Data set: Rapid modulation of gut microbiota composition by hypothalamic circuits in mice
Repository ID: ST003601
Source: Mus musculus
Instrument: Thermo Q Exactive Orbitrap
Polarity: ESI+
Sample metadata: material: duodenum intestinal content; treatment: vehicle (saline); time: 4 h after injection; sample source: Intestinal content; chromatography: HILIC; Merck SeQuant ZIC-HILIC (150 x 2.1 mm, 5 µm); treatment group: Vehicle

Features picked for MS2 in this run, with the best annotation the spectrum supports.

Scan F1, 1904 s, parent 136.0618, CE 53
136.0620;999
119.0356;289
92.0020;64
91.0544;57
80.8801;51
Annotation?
Composition C5H6N5+; not identified further.

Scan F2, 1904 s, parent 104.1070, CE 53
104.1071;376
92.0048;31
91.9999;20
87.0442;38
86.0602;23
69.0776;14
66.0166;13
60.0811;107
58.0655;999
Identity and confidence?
Composition C5H14NO+; not identified further. Likely class: Organonitrogen compounds.

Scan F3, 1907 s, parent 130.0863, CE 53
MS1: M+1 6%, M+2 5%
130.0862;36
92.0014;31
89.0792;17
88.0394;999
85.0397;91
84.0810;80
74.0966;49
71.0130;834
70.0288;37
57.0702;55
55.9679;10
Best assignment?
Likely formula C6H11NO2 ([M+H]+, ion C6H12NO2+).
Ranked candidates for C6H11NO2 [M+H]+: CC(C)NC(=O)C=CO (in silico), p=0.09; 3-propoxyprop-2-enamide, CCCOC=CC(N)=O, p=0.03; 3-hydroxy-N-propylprop-2-enamide, CCCNC(=O)C=CO, p=0.03; not listed, p=0.85

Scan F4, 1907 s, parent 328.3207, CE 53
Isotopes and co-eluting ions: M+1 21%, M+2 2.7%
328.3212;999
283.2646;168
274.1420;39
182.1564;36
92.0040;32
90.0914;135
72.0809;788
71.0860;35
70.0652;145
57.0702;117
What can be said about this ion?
Likely formula C20H41NO2 ([M+H]+, ion C20H42NO2+). Likely class: Fatty Acyls.
Ranked candidates for C20H41NO2 [M+H]+: 2-(dimethylamino)ethyl hexadecanoate, CCCCCCCCCCCCCCCC(=O)OCCN(C)C, p=0.16; 1-(dimethylamino)ethyl hexadecanoate, CCCCCCCCCCCCCCCC(=O)OC(C)N(C)C, p=0.09; not listed, p=0.75

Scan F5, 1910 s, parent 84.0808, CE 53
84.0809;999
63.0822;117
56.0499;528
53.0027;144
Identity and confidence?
Composition C5H10N+; not identified further. May be an in-source fragment.

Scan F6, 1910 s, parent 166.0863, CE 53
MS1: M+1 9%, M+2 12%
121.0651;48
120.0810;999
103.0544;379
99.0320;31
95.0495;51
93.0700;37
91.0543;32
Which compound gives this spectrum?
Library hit: Phenylalanine; C9H11NO2; [M+H]+; NC(Cc1ccccc1)C(=O)O. Belongs to Organic acids and derivatives / Carboxylic acids and derivatives.

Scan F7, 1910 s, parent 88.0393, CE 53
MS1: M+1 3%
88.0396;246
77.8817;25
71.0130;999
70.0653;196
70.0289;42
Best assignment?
Composition C3H6NO2+; not identified further.

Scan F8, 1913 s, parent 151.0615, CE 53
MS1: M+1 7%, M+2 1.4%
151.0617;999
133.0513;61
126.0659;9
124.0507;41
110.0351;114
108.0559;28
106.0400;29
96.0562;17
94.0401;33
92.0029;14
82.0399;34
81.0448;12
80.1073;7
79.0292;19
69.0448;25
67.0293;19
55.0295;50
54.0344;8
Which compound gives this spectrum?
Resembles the [M+H]+ spectrum of Hypoxanthine (O=c1[nH]cnc2[nH]cnc12, m/z 137.0458); the precursor differs by +CH2. Formula C6H6N4O, [M+H]+. The formula is firmer than the structure.

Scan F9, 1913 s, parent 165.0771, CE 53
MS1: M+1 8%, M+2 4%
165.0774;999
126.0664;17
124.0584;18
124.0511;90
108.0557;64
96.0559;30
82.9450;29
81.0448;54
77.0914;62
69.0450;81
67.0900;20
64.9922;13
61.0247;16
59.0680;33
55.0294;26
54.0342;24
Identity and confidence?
Composition C7H9N4O+; not identified further. Likely class: Imidazopyrimidines.

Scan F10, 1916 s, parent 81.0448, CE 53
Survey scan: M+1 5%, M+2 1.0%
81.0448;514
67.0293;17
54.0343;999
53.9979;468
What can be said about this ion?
Likely formula C4H4N2 ([M+H]+, ion C4H5N2+).
Ranked candidates for C4H4N2 [M+H]+: Pyrimidine, c1cncnc1, p=0.30; Pyrazine, c1cnccn1, p=0.17; Succinonitrile, N#CCCC#N, p=0.09; Pyridazine, c1ccnnc1, p=0.08; cyclobut-3-ene-1,2-diimine, N=c1ccc1=N, p=0.06; not listed, p=0.30

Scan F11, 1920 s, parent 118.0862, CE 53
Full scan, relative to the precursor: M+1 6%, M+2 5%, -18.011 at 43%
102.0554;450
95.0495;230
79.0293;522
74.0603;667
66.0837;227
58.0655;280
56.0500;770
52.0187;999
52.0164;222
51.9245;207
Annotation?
Composition C5H12NO2+; not identified further.

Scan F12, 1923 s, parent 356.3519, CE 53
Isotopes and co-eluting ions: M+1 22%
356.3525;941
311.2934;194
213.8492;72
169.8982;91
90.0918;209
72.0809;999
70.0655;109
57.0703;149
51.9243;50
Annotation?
Likely formula C22H45NO2 ([M+H]+, ion C22H46NO2+). Likely class: Fatty Acyls.
Ranked candidates for C22H45NO2 [M+H]+: 2-(dimethylamino)ethyl octadecanoate, CCCCCCCCCCCCCCCCCC(=O)OCCN(C)C, p=0.28; 1-(dimethylamino)ethyl octadecanoate, CCCCCCCCCCCCCCCCCC(=O)OC(C)N(C)C, p=0.04; not listed, p=0.68

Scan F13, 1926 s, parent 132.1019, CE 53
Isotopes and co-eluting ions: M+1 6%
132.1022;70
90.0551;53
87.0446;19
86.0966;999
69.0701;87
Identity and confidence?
Likely formula C6H13NO2 ([M+H]+, ion C6H14NO2+). Likely class: Carboxylic acids and derivatives.
Ranked candidates for C6H13NO2 [M+H]+: 2-(propylamino)propanoic acid, CCCNC(C)C(=O)O, p=0.10; Leucine, CC(C)CC(N)C(=O)O, p=0.09; not listed, p=0.81

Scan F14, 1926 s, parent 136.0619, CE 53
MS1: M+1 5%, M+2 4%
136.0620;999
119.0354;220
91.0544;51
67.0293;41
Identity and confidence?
Composition C5H6N5+; not identified further.

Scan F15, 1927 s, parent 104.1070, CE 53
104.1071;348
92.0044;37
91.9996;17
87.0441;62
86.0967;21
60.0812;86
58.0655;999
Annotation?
Composition C5H14NO+; not identified further. Likely class: Organonitrogen compounds.

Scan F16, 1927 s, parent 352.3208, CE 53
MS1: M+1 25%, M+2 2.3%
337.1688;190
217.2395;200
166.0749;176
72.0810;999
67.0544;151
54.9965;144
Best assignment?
Composition C22H42NO2+; not identified further.

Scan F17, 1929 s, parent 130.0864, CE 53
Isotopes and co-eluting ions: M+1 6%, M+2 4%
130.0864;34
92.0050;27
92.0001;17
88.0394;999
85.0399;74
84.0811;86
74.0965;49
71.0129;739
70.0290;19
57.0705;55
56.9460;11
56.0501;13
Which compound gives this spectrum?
Likely formula C6H11NO2 ([M+H]+, ion C6H12NO2+).
Ranked candidates for C6H11NO2 [M+H]+: CC(C)NC(=O)C=CO (in silico), p=0.09; 3-propoxyprop-2-enamide, CCCOC=CC(N)=O, p=0.03; 3-hydroxy-N-propylprop-2-enamide, CCCNC(=O)C=CO, p=0.03; not listed, p=0.85

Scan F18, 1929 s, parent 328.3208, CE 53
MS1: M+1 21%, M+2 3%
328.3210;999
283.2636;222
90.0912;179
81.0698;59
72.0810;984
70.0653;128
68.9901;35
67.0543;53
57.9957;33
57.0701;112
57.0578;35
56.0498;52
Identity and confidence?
Likely formula C20H41NO2 ([M+H]+, ion C20H42NO2+). Likely class: Fatty Acyls.
Ranked candidates for C20H41NO2 [M+H]+: 2-(dimethylamino)ethyl hexadecanoate, CCCCCCCCCCCCCCCC(=O)OCCN(C)C, p=0.16; 1-(dimethylamino)ethyl hexadecanoate, CCCCCCCCCCCCCCCC(=O)OC(C)N(C)C, p=0.09; not listed, p=0.75

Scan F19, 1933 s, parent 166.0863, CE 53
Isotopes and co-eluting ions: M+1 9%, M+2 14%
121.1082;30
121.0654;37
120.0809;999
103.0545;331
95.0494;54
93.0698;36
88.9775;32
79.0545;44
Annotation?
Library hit: Phenylalanine; C9H11NO2; [M+H]+; NC(Cc1ccccc1)C(=O)O. Compound class: Carboxylic acids and derivatives.

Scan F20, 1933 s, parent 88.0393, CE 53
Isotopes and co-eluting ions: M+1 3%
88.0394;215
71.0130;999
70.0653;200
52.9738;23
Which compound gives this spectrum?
Composition C3H6NO2+; not identified further.

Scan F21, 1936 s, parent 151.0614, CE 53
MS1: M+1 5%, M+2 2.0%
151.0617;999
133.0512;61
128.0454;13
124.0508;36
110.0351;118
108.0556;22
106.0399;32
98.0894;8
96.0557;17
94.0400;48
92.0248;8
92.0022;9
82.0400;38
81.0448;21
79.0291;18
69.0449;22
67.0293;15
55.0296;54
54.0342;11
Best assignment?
Level 3: related to the [M+H]+ ion of Hypoxanthine, O=c1[nH]cnc2[nH]cnc12, with +CH2 (+14.0157 Da). So [M+H]+ of C6H6N4O. The formula is firmer than the structure.

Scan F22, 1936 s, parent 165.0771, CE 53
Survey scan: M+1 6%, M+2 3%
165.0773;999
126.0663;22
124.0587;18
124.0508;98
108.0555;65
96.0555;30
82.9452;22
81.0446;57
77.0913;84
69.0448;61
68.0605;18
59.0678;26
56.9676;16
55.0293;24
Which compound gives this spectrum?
Composition C7H9N4O+; not identified further. Likely class: Imidazopyrimidines.
